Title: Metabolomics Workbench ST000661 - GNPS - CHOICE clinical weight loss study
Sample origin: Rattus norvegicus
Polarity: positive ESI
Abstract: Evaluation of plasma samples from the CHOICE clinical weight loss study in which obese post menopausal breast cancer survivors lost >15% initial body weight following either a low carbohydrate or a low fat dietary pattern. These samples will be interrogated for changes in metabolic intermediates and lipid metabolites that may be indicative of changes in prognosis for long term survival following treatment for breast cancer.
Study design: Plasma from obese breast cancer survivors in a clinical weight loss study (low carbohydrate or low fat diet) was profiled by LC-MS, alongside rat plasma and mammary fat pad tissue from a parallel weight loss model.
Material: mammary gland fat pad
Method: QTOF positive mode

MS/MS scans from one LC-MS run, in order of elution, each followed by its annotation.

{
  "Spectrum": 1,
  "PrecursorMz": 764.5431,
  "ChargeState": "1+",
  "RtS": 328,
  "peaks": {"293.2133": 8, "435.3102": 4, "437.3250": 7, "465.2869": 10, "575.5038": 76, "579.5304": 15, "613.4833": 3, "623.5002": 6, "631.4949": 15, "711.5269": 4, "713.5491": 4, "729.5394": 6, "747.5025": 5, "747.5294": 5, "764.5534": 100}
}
[M+NH4]+ of PG 34:2, C40H75O10P (rule-based lipid annotation).
Peak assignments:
  764.5534 C40H79NO10P+ (precursor)
  631.4949 C39H67O6+
  623.5002 C34H72O7P+
  575.5038 C37H67O4+
  437.3250 C26H45O5+
  293.2133 C18H29O3+

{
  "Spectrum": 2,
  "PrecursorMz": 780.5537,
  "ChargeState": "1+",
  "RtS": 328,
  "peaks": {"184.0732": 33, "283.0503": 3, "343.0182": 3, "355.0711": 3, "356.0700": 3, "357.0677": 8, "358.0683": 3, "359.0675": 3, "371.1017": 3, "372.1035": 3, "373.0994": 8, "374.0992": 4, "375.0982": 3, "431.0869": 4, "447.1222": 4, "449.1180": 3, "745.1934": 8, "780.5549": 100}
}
phosphatidylcholine; PC 36:5; C44H78NO8P; [M+H]+.
Peak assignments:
  780.5549 C44H79NO8P+ (precursor)
  375.0982 C19H20O6P+
  283.0503 C16H12O3P+
  184.0732 C5H15NO4P+

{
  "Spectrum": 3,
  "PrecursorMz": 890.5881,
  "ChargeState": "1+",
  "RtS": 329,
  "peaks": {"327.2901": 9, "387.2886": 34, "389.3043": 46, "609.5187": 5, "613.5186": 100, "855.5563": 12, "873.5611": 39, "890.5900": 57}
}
Likely formula C50H81O10P ([M+NH4]+, ion C50H85NO10P+). Likely class: Glycerophospholipids.
Peak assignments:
  890.5900 C50H85NO10P+ (precursor)
  873.5611 C50H82O10P+ (loss of NH3)
  855.5563 C50H80O9P+ (loss of H2O + NH3)
  613.5186 C40H69O4+
  389.3043 C25H41O3+
  387.2886 C25H39O3+
  327.2901 C20H39O3+

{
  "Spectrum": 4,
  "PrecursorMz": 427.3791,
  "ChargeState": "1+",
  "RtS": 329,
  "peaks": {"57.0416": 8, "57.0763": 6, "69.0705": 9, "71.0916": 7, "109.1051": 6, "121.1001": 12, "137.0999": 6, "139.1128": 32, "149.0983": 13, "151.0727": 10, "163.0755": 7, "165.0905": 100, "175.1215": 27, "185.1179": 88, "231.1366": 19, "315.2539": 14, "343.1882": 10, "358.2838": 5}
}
Likely formula C26H50O4 ([M+H]+, ion C26H51O4+). Likely class: Fatty Acyls.
Peak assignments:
  315.2539 C18H35O4+
  185.1179 C10H17O3+
  165.0905 C10H13O2+
  139.1128 C9H15O+
  69.0705 C5H9+
Possible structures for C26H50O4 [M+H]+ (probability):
  Dioctyl sebacate, CCCCCCCCOC(=O)CCCCCCCCC(=O)OCCCCCCCC (25%)
  bis (2ethylhexyl) sebacate, CCCCC(CC)COC(=O)CCCCCCCCC(=O)OCC(CC)CCCC (9%)
  bis(2,2,4-trimethylpentyl) decanedioate, CC(C)CC(C)(C)COC(=O)CCCCCCCCC(=O)OCC(C)(C)CC(C)C (6%)
  bis(2-propylpentyl) decanedioate, CCCC(CCC)COC(=O)CCCCCCCCC(=O)OCC(CCC)CCC (4%)
  bis(6-methylheptyl) decanedioate, CC(C)CCCCCOC(=O)CCCCCCCCC(=O)OCCCCCC(C)C (3%)
  none of these (53%)

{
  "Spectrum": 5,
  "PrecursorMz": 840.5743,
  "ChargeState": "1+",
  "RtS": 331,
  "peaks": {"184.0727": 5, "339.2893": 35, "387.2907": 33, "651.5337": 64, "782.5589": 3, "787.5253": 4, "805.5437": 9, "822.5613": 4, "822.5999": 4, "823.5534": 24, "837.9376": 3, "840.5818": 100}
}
Lipid: PG 40:6 (C46H79O10P, [M+NH4]+).
Peak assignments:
  840.5818 C46H83NO10P+ (precursor)
  823.5534 C46H80O10P+ (loss of NH3)
  822.5613 C46H81NO9P+ (loss of H2O)
  805.5437 C46H78O9P+ (loss of H2O + NH3)
  787.5253 C46H76O8P+ (loss of 2 H2O + NH3)
  387.2907 C25H39O3+
  339.2893 C21H39O3+
